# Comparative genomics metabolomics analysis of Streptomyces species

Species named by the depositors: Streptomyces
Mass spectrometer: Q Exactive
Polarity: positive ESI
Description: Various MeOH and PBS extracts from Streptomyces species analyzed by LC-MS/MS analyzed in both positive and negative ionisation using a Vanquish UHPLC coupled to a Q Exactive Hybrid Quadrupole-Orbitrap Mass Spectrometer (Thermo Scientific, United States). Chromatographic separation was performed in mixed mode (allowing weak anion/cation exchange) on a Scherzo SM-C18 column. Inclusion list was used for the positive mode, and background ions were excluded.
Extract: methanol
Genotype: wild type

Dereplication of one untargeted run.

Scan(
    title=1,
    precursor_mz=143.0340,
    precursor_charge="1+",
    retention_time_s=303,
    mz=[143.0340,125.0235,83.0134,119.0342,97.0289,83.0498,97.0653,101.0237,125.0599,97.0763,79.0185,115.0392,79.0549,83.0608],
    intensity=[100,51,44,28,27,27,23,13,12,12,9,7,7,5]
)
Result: Composition C6H7O4+; not identified further. Estimated probability 0.98.
Peak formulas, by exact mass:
79.0185 C5H3O+ (loss of CH2O2 + H2O)
83.0134 C4H3O2+ (loss of C2H4O2)
97.0289 C5H5O2+ (loss of CH2O2)
101.0237 C4H5O3+ (loss of C2H2O)
115.0392 C5H7O3+ (loss of CO)
125.0235 C6H5O3+ (loss of H2O)
143.0340 precursor

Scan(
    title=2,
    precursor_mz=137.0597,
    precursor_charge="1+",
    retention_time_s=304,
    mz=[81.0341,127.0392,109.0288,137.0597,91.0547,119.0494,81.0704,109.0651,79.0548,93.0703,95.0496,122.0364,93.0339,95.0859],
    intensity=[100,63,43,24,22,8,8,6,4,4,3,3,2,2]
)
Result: Composition C8H9O2+; not identified further. Estimated probability 1.00.
Peak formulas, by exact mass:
79.0548 C6H7+ (loss of C2H2O2)
81.0341 C5H5O+ (loss of C3H4O)
81.0704 C6H9+ (loss of C2O2)
91.0547 C7H7+ (loss of CH2O2)
109.0288 C6H5O2+ (loss of C2H4)
109.0651 C7H9O+ (loss of CO)
119.0494 C8H7O+ (loss of H2O)
137.0597 precursor

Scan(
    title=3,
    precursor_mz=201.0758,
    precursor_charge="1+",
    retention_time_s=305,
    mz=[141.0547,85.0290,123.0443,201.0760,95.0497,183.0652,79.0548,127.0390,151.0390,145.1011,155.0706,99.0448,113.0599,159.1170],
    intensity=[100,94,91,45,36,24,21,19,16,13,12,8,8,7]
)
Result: Composition C9H13O5+; not identified further. Estimated probability 0.98.
Peak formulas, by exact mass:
79.0548 C6H7+ (loss of C3H6O5)
85.0290 C4H5O2+ (loss of C5H8O3)
95.0497 C6H7O+ (loss of C3H6O4)
99.0448 C5H7O2+ (loss of C4H6O3)
113.0599 C6H9O2+ (loss of C3H4O3)
123.0443 C7H7O2+ (loss of C2H6O3)
127.0390 C6H7O3+ (loss of C3H6O2)
141.0547 C7H9O3+ (loss of C2H4O2)
151.0390 C8H7O3+ (loss of CH6O2)
155.0706 C8H11O3+ (loss of CH2O2)
183.0652 C9H11O4+ (loss of H2O)
201.0760 precursor

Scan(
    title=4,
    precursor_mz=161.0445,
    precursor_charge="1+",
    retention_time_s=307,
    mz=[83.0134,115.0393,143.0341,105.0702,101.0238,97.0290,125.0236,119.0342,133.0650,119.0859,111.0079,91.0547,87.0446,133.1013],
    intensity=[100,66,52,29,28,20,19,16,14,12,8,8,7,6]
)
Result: Composition C6H9O5+; not identified further. Estimated probability 1.00.
Peak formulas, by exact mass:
83.0134 C4H3O2+ (loss of C2H6O3)
87.0446 C4H7O2+ (loss of C2H2O3)
97.0290 C5H5O2+ (loss of CH2O2 + H2O)
101.0238 C4H5O3+ (loss of C2H4O2)
111.0079 C5H3O3+ (loss of CH6O2)
115.0393 C5H7O3+ (loss of CH2O2)
119.0342 C4H7O4+ (loss of C2H2O)
125.0236 C6H5O3+ (loss of 2 H2O)
143.0341 C6H7O4+ (loss of H2O)

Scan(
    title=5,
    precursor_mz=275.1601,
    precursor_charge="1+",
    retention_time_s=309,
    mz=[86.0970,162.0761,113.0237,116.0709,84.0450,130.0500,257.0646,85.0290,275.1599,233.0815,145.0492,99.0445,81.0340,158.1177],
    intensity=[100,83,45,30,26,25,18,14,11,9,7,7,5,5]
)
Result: Ion C12H23N2O5+, likely [M+H]+ of C12H22N2O5; structure open. Estimated probability 0.94.
Peak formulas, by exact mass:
81.0340 C5H5O+ (loss of C7H18N2O4)
84.0450 C4H6NO+ (loss of C8H17NO4)
85.0290 C4H5O2+ (loss of C8H18N2O3)
86.0970 C5H12N+ (loss of C7H11NO5)
99.0445 C5H7O2+ (loss of C7H16N2O3)
113.0237 C5H5O3+ (loss of C7H18N2O2)
116.0709 C5H10NO2+ (loss of C7H13NO3)
130.0500 C5H8NO3+ (loss of C7H15NO2)
145.0492 C6H9O4+ (loss of C6H14N2O)
158.1177 C8H16NO2+ (loss of C4H7NO3)
162.0761 C6H12NO4+ (loss of C6H11NO)
275.1599 precursor

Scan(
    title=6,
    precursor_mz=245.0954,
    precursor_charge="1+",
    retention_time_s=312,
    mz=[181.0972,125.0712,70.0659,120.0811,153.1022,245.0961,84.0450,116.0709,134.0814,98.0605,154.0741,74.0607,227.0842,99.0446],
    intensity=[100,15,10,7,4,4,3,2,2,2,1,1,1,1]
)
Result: Composition C10H17N2O3S+; not identified further. Estimated probability 1.00.
Peak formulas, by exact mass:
70.0659 C4H8N+ (loss of C6H9NO3S)
120.0811 C8H10N+ (loss of C2H7NO3S)
125.0712 C6H9N2O+ (loss of C4H8O2S)
153.1022 C8H13N2O+ (loss of C2H4O2S)
181.0972 C9H13N2O2+ (loss of CH4OS)
245.0961 precursor

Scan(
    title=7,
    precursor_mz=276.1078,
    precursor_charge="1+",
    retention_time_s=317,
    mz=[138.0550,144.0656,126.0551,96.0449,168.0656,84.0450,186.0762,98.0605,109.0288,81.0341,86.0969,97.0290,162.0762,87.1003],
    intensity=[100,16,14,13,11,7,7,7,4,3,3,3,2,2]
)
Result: Composition C11H18NO7+; not identified further. Estimated probability 1.00.
Peak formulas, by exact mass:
84.0450 C4H6NO+ (loss of C7H12O6)
96.0449 C5H6NO+ (loss of C6H12O6)
98.0605 C5H8NO+ (loss of C6H10O6)
126.0551 C6H8NO2+ (loss of C5H10O5)
138.0550 C7H8NO2+ (loss of C4H10O5)
144.0656 C6H10NO3+ (loss of C5H8O4)
168.0656 C8H10NO3+ (loss of C3H8O4)
186.0762 C8H12NO4+ (loss of C3H6O3)

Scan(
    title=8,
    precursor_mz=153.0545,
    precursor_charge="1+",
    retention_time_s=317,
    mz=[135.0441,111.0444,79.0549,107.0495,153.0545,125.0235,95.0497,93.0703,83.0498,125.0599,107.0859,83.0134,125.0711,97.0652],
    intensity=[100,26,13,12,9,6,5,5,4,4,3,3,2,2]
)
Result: Ion C8H9O3+, likely [M+H]+ of C8H8O3; structure open. Estimated probability 0.97.
Peak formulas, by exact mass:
79.0549 C6H7+ (loss of C2H2O3)
95.0497 C6H7O+ (loss of C2H2O2)
107.0495 C7H7O+ (loss of CH2O2)
111.0444 C6H7O2+ (loss of C2H2O)
125.0235 C6H5O3+ (loss of C2H4)
135.0441 C8H7O2+ (loss of H2O)
153.0545 precursor

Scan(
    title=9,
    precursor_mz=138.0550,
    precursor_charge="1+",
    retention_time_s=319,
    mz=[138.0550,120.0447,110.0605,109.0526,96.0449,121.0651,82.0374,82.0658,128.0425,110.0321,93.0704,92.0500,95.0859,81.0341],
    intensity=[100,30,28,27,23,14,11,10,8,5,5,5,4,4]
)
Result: Composition C7H8NO2+; not identified further. Estimated probability 1.00. Co-elutes with 7, which gives this ion as a fragment: possibly formed in the source.
Peak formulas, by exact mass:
81.0341 C5H5O+ (loss of C2H3NO)
82.0658 C5H8N+ (loss of C2O2)
92.0500 C6H6N+ (loss of CH2O2)
96.0449 C5H6NO+ (loss of C2H2O)
109.0526 C6H7NO+•
110.0605 C6H8NO+ (loss of CO)
120.0447 C7H6NO+ (loss of H2O)
138.0550 precursor

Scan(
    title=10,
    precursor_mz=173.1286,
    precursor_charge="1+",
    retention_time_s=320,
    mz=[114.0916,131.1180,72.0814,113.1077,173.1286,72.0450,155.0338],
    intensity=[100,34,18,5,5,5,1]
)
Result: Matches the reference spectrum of N-(4-acetamidobutyl)acetamide. Formula C8H16N2O2, ion [M+H]+, structure CC(=O)NCCCCNC(C)=O.
Peak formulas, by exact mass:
72.0450 C3H6NO+ (loss of C5H11NO)
72.0814 C4H10N+ (loss of C4H7NO2)
113.1077 C6H13N2+ (loss of C2H4O2)
114.0916 C6H12NO+ (*CCCCNC(C)=O)
131.1180 C6H15N2O+ (loss of C2H2O)
173.1286 precursor

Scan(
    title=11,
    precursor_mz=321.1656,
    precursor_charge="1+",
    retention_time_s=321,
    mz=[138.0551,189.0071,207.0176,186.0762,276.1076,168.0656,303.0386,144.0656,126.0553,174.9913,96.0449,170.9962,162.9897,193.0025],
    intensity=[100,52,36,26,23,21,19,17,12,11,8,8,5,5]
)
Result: Composition C13H25N2O7+; not identified further. Estimated probability 1.00.
Peak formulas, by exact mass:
96.0449 C5H6NO+
126.0553 C6H8NO2+ (loss of C7H17NO5)
138.0551 C7H8NO2+ (loss of C6H17NO5)
144.0656 C6H10NO3+ (loss of C7H15NO4)
168.0656 C8H10NO3+ (loss of C5H15NO4)
186.0762 C8H12NO4+ (loss of C5H13NO3)
276.1076 C11H18NO7+ (loss of C2H7N)

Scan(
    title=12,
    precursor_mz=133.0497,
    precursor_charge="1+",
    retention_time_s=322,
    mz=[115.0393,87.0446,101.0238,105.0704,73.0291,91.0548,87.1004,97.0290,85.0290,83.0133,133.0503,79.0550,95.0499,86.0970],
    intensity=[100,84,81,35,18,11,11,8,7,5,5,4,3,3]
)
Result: Ion C5H9O4+, likely [M+H]+ of C5H8O4; structure open. Estimated probability 0.98.
Chance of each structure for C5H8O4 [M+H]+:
4-Methoxy-4-oxobutanoic acid, COC(=O)CCC(=O)O (0.18)
Glutaric acid, O=C(O)CCCC(=O)O (0.04)
none of these (0.78)
Peak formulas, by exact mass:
73.0291 C3H5O2+ (loss of C2H4O2)
83.0133 C4H3O2+ (loss of CH6O2)
85.0290 C4H5O2+ (loss of CH4O2)
87.0446 C4H7O2+ (loss of CH2O2)
97.0290 C5H5O2+ (loss of 2 H2O)
101.0238 C4H5O3+ (loss of CH4O)
115.0393 C5H7O3+ (loss of H2O)
133.0503 precursor

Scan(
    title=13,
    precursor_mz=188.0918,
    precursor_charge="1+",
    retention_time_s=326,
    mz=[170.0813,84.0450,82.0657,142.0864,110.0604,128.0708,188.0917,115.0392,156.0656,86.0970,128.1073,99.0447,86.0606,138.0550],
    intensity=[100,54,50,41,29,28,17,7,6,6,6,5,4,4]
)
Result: Ion C8H14NO4+, likely [M+H]+ of C8H13NO4; structure open. Estimated probability 0.74.
Peak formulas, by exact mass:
82.0657 C5H8N+ (loss of C3H6O4)
84.0450 C4H6NO+ (loss of C4H8O3)
86.0606 C4H8NO+ (loss of C4H6O3)
86.0970 C5H12N+ (loss of C3H2O4)
99.0447 C5H7O2+ (loss of C3H7NO2)
110.0604 C6H8NO+ (loss of C2H6O3)
115.0392 C5H7O3+ (loss of C3H7NO)
128.0708 C6H10NO2+ (loss of C2H4O2)
138.0550 C7H8NO2+ (loss of CH6O2)
142.0864 C7H12NO2+ (loss of CH2O2)
156.0656 C7H10NO3+ (loss of CH4O)
170.0813 C8H12NO3+ (loss of H2O)
188.0917 precursor

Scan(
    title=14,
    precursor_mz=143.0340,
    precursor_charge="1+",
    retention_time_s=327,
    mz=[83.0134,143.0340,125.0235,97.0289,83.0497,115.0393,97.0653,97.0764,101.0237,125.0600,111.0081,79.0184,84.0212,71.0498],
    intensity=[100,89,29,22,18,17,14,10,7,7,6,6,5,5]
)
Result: Composition C6H7O4+; not identified further. Estimated probability 0.98.
Peak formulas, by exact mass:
71.0498 C4H7O+ (loss of C2O3)
79.0184 C5H3O+ (loss of CH2O2 + H2O)
83.0134 C4H3O2+ (loss of C2H4O2)
97.0289 C5H5O2+ (loss of CH2O2)
101.0237 C4H5O3+ (loss of C2H2O)
111.0081 C5H3O3+ (loss of CH4O)
115.0393 C5H7O3+ (loss of CO)
125.0235 C6H5O3+ (loss of H2O)
143.0340 precursor

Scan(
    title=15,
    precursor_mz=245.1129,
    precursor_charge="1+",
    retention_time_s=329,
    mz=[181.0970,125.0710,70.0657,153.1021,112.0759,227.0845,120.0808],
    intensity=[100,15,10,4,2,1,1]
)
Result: Ion C10H17N2O5+, likely [M+H]+ of C10H16N2O5; structure open. Likely class: Carboxylic acids and derivatives. Estimated probability 0.97.
Peak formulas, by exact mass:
70.0657 C4H8N+ (loss of C6H9NO5)
125.0710 C6H9N2O+ (loss of C4H8O4)
153.1021 C8H13N2O+ (loss of C2H4O4)
181.0970 C9H13N2O2+ (loss of CH2O2 + H2O)

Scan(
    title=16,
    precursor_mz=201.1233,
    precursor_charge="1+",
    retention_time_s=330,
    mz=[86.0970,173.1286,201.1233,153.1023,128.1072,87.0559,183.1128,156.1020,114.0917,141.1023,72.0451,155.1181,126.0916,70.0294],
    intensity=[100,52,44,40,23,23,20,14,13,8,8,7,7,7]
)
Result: Ion C9H17N2O3+, likely [M+H]+ of C9H16N2O3; structure open. Estimated probability 0.87.
Chance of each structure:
CC(C)CC1N=C(O)C(CO)N=C1O as [M+H]+ (0.30)
Cyclo-(Ile-Ser), CCC(C)C1NC(=O)C(CO)NC1=O as [M+H]+ (0.14)
Serylleucine, CC(C)CC(NC(=O)C(N)CO)C(=O)O as [M+H-H2O]+ (0.05)
none of these (0.51)
Peak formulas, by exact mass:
70.0294 C3H4NO+ (loss of C6H13NO2)
72.0451 C3H6NO+ (loss of C6H11NO2)
86.0970 C5H12N+ (loss of C4H5NO3)
87.0559 C3H7N2O+ (loss of C6H10O2)
114.0917 C6H12NO+ (loss of C3H5NO2)
126.0916 C7H12NO+ (loss of C2H5NO2)
128.1072 C7H14NO+ (loss of C2H3NO2)
141.1023 C7H13N2O+ (loss of C2H4O2)
153.1023 C8H13N2O+ (loss of CH4O2)
155.1181 C8H15N2O+ (loss of CH2O2)
156.1020 C8H14NO2+ (loss of CH3NO)
173.1286 C8H17N2O2+ (loss of CO)
183.1128 C9H15N2O2+ (loss of H2O)
201.1233 precursor

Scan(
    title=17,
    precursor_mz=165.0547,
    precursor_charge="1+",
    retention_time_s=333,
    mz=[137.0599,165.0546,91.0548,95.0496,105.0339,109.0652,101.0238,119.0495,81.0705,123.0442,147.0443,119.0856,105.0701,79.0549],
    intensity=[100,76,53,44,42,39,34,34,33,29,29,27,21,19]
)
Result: Composition C9H9O3+; not identified further. Estimated probability 1.00.
Peak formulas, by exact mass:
79.0549 C6H7+ (loss of C3H2O3)
81.0705 C6H9+ (loss of C3O3)
91.0548 C7H7+ (loss of C2H2O3)
95.0496 C6H7O+ (loss of C3H2O2)
101.0238 C4H5O3+ (loss of C5H4)
105.0339 C7H5O+ (loss of C2H4O2)
109.0652 C7H9O+ (loss of C2O2)
119.0495 C8H7O+ (loss of CH2O2)
123.0442 C7H7O2+ (loss of C2H2O)
137.0599 C8H9O2+ (loss of CO)
147.0443 C9H7O2+ (loss of H2O)
165.0546 precursor

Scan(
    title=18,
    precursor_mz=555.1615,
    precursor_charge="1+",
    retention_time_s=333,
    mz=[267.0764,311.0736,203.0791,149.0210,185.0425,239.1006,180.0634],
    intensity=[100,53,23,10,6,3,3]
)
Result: No annotation.

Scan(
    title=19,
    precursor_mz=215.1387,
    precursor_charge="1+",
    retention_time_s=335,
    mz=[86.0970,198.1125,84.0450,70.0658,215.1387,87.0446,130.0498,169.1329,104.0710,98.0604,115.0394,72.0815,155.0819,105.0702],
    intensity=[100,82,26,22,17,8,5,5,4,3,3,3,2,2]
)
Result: Ion C10H19N2O3+, likely [M+H]+ of C10H18N2O3; structure open. Estimated probability 0.95.
Chance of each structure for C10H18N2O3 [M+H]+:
2-amino-5-oxo-5-piperidin-1-ylpentanoic acid, NC(CCC(=O)N1CCCCC1)C(=O)O (in silico) (0.13)
none of these (0.87)
Peak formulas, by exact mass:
70.0658 C4H8N+ (loss of C6H11NO3)
84.0450 C4H6NO+ (loss of C6H13NO2)
86.0970 C5H12N+ (loss of C5H7NO3)
87.0446 C4H7O2+ (loss of C6H12N2O)
130.0498 C5H8NO3+ (loss of C5H11N)
198.1125 C10H16NO3+ (loss of NH3)
215.1387 precursor

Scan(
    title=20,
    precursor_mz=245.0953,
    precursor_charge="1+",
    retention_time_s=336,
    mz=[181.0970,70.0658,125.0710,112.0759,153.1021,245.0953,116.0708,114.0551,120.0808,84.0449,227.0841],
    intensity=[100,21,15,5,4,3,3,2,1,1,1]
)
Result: Ion C10H17N2O3S+, likely [M+H]+ of C10H16N2O3S; structure open. Likely class: Carboxylic acids and derivatives. Estimated probability 1.00.
Chance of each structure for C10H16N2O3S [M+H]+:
Cyclo(L-Pro-OMet), C[S+]([O-])CCC1NC(=O)C2CCCN2C1=O (0.39)
none of these (0.61)
Peak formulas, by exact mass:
70.0658 C4H8N+ (loss of C6H9NO3S)
112.0759 C6H10NO+ (loss of C4H7NO2S)
125.0710 C6H9N2O+ (loss of C4H8O2S)
153.1021 C8H13N2O+ (loss of C2H4O2S)
181.0970 C9H13N2O2+ (loss of CH4OS)
245.0953 precursor

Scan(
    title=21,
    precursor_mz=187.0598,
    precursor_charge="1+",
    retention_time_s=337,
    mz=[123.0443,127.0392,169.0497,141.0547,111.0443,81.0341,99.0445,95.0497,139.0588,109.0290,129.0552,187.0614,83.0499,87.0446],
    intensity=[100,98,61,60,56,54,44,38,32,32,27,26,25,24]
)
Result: Ion C8H11O5+; neutral C8H10O5, RDBE 4; structure open.
Peak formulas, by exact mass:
81.0341 C5H5O+ (loss of C3H6O4)
83.0499 C5H7O+ (loss of C3H4O4)
87.0446 C4H7O2+ (loss of C4H4O3)
95.0497 C6H7O+ (loss of C2H4O4)
99.0445 C5H7O2+ (loss of C3H4O3)
109.0290 C6H5O2+ (loss of C2H6O3)
111.0443 C6H7O2+ (loss of C2H4O3)
123.0443 C7H7O2+ (loss of CH2O2 + H2O)
127.0392 C6H7O3+ (loss of C2H4O2)
129.0552 C6H9O3+ (loss of C2H2O2)
141.0547 C7H9O3+ (loss of CH2O2)
169.0497 C8H9O4+ (loss of H2O)
187.0614 precursor

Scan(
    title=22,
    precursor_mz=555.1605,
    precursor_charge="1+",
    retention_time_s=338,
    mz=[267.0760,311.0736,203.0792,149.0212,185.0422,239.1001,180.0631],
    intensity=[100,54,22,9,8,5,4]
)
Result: No annotation.

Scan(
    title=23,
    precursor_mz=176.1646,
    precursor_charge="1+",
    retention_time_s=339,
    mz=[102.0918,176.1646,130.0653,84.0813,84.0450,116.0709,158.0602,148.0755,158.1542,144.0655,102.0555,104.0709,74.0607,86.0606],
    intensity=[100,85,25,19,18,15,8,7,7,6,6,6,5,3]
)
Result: Composition C9H22NO2+; not identified further. Estimated probability 0.97.
Peak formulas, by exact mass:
74.0607 C3H8NO+ (loss of C6H14O)
84.0813 C5H10N+ (loss of C4H12O2)
102.0918 C5H12NO+ (loss of C4H10O)
104.0709 C4H10NO2+ (loss of C5H12)
158.1542 C9H20NO+ (loss of H2O)
176.1646 precursor

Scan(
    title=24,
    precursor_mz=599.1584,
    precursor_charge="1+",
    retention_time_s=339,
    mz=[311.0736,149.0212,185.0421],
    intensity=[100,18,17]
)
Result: Composition C24H32NaO16+; not identified further. Estimated probability 0.98.
Peak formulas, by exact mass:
149.0212 C6H6NaO3+
185.0421 C6H10NaO5+
311.0736 C12H16NaO8+

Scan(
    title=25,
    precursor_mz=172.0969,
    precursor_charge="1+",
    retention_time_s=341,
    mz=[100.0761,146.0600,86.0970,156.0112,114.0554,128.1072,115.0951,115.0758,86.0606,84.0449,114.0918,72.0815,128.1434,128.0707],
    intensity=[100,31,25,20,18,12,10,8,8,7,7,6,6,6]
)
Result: Composition C8H14NO3+; not identified further. Estimated probability 0.99.
Peak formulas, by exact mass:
72.0815 C4H10N+ (loss of C4H4O3)
84.0449 C4H6NO+ (loss of C4H8O2)
86.0606 C4H8NO+ (loss of C4H6O2)
86.0970 C5H12N+ (loss of C3H2O3)
100.0761 C5H10NO+ (loss of C3H4O2)
114.0554 C5H8NO2+ (loss of C3H6O)
114.0918 C6H12NO+ (loss of C2H2O2)
115.0758 C6H11O2+ (loss of C2H3NO)
128.0707 C6H10NO2+ (loss of C2H4O)
128.1072 C7H14NO+ (loss of CO2)

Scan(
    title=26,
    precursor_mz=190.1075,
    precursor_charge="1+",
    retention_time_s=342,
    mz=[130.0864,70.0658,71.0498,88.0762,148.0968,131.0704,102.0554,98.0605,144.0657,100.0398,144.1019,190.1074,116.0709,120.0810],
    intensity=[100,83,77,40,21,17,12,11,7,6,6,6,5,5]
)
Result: Composition C8H16NO4+; not identified further. Estimated probability 1.00.
Peak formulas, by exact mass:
70.0658 C4H8N+ (loss of C4H8O4)
71.0498 C4H7O+ (loss of C4H9NO3)
88.0762 C4H10NO+ (loss of C4H6O3)
98.0605 C5H8NO+ (loss of C3H8O3)
100.0398 C4H6NO2+ (loss of C4H10O2)
102.0554 C4H8NO2+ (loss of C4H8O2)
116.0709 C5H10NO2+ (loss of C3H6O2)
130.0864 C6H12NO2+ (loss of C2H4O2)
131.0704 C6H11O3+ (loss of C2H5NO)
144.0657 C6H10NO3+ (loss of C2H6O)
144.1019 C7H14NO2+ (loss of CH2O2)
148.0968 C6H14NO3+ (loss of C2H2O)
190.1074 precursor

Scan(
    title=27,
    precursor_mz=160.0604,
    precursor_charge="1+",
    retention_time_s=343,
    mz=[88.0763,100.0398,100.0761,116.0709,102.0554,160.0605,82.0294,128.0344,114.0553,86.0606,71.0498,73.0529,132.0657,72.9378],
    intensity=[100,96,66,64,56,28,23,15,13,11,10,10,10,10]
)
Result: Ion C6H10NO4+, likely [M+H]+ of C6H9NO4; structure open. Estimated probability 0.82.
Peak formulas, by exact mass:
71.0498 C4H7O+ (loss of C2H3NO3)
82.0294 C4H4NO+ (loss of C2H6O3)
86.0606 C4H8NO+ (loss of C2H2O3)
88.0763 C4H10NO+ (loss of C2O3)
100.0398 C4H6NO2+ (loss of C2H4O2)
102.0554 C4H8NO2+ (loss of C2H2O2)
114.0553 C5H8NO2+ (loss of CH2O2)
116.0709 C5H10NO2+ (loss of CO2)
128.0344 C5H6NO3+ (loss of CH4O)
132.0657 C5H10NO3+ (loss of CO)
160.0605 precursor

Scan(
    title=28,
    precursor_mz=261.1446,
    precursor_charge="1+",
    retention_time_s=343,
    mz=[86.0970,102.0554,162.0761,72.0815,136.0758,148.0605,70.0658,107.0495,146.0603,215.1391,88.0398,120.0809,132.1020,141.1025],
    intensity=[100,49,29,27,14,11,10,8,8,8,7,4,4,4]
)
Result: Ion C11H21N2O5+, likely [M+H]+ of C11H20N2O5; structure open. Estimated probability 0.99.
Peak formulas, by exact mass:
70.0658 C4H8N+ (loss of C7H13NO5)
72.0815 C4H10N+ (loss of C7H11NO5)
86.0970 C5H12N+ (loss of C6H9NO5)
88.0398 C3H6NO2+ (loss of C8H15NO3)
102.0554 C4H8NO2+ (loss of C7H13NO3)
107.0495 C7H7O+ (loss of C4H14N2O4)
120.0809 C8H10N+ (loss of C3H11NO5)
132.1020 C6H14NO2+ (loss of C5H7NO3)
136.0758 C8H10NO+ (loss of C3H11NO4)
141.1025 C7H13N2O+ (loss of C4H8O4)
146.0603 C9H8NO+ (loss of C2H13NO4)
148.0605 C5H10NO4+ (loss of C6H11NO)
162.0761 C6H12NO4+ (loss of C5H9NO)
215.1391 C10H19N2O3+ (loss of CH2O2)

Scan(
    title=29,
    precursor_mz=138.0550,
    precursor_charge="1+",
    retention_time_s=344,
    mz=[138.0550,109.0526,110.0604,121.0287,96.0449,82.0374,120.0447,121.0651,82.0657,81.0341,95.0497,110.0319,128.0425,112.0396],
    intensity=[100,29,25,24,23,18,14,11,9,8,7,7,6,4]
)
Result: Composition C7H8NO2+; not identified further. Estimated probability 1.00.
Peak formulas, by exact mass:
81.0341 C5H5O+ (loss of C2H3NO)
82.0657 C5H8N+ (loss of C2O2)
95.0497 C6H7O+ (loss of HNCO)
96.0449 C5H6NO+ (loss of C2H2O)
109.0526 C6H7NO+•
110.0604 C6H8NO+ (loss of CO)
112.0396 C5H6NO2+ (loss of C2H2)
120.0447 C7H6NO+ (loss of H2O)
121.0287 C7H5O2+ (loss of NH3)
138.0550 precursor

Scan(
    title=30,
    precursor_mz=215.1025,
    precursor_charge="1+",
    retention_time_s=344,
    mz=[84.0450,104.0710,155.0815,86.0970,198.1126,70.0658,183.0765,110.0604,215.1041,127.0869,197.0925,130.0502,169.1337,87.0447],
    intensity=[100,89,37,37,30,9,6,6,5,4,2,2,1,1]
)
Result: Ion C9H15N2O4+, likely [M+H]+ of C9H14N2O4; structure open. Estimated probability 0.81.
Chance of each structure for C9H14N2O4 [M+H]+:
COC(=O)C(C)NC(=O)C1CCC(=O)N1 (0.19)
none of these (0.81)
Peak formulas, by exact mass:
70.0658 C4H8N+ (loss of C5H7NO4)
84.0450 C4H6NO+ (loss of C5H9NO3)
86.0970 C5H12N+ (loss of C4H3NO4)
104.0710 C4H10NO2+ (loss of C5H5NO2)
110.0604 C6H8NO+ (loss of C3H7NO3)
155.0815 C7H11N2O2+ (loss of C2H4O2)
183.0765 C8H11N2O3+ (loss of CH4O)
215.1041 precursor

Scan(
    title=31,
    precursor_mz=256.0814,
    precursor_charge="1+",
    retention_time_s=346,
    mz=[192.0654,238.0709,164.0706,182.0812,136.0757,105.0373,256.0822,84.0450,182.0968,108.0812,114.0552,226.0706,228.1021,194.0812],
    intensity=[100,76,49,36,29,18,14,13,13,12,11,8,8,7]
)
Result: Composition C11H14NO6+; not identified further. Estimated probability 0.99.
Peak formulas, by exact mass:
84.0450 C4H6NO+ (loss of C7H8O5)
108.0812 C7H10N+ (loss of C4H4O6)
114.0552 C5H8NO2+ (loss of C6H6O4)
136.0757 C8H10NO+ (loss of C3H4O5)
164.0706 C9H10NO2+ (loss of C2H4O4)
182.0812 C9H12NO3+ (loss of C2H2O3)
192.0654 C10H10NO3+ (loss of CH2O2 + H2O)
194.0812 C10H12NO3+ (loss of CH2O3)
226.0706 C10H12NO5+ (loss of CH2O)
238.0709 C11H12NO5+ (loss of H2O)
256.0822 precursor

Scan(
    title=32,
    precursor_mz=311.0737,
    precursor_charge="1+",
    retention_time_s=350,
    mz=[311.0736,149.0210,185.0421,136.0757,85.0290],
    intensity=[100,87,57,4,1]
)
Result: Ion C12H16NaO8+, likely [M+Na]+ of C12H16O8; structure open. Estimated probability 0.99.
Chance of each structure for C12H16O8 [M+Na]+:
Glucosylisomaltol, CC(=O)c1occc1OC1OC(CO)C(O)C(O)C1O (0.10)
Cc1occc(=O)c1OC1OC(CO)C(O)C(O)C1O (0.09)
none of these (0.81)
Peak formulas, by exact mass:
149.0210 C6H6NaO3+ (loss of C6H10O5)
185.0421 C6H10NaO5+ (loss of C6H6O3)
311.0736 precursor

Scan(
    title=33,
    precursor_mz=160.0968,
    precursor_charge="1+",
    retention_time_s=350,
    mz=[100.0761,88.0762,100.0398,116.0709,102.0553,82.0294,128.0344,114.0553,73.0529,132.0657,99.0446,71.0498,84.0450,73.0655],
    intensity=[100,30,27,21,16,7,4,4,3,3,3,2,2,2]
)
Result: Ion C7H14NO3+, likely [M+H]+ of C7H13NO3; structure open. Estimated probability 0.86.
Peak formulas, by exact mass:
82.0294 C4H4NO+ (loss of C3H10O2)
88.0762 C4H10NO+ (loss of C3H4O2)
100.0398 C4H6NO2+ (loss of C3H8O)
100.0761 C5H10NO+ (loss of C2H4O2)
102.0553 C4H8NO2+ (loss of C3H6O)
116.0709 C5H10NO2+ (loss of C2H4O)
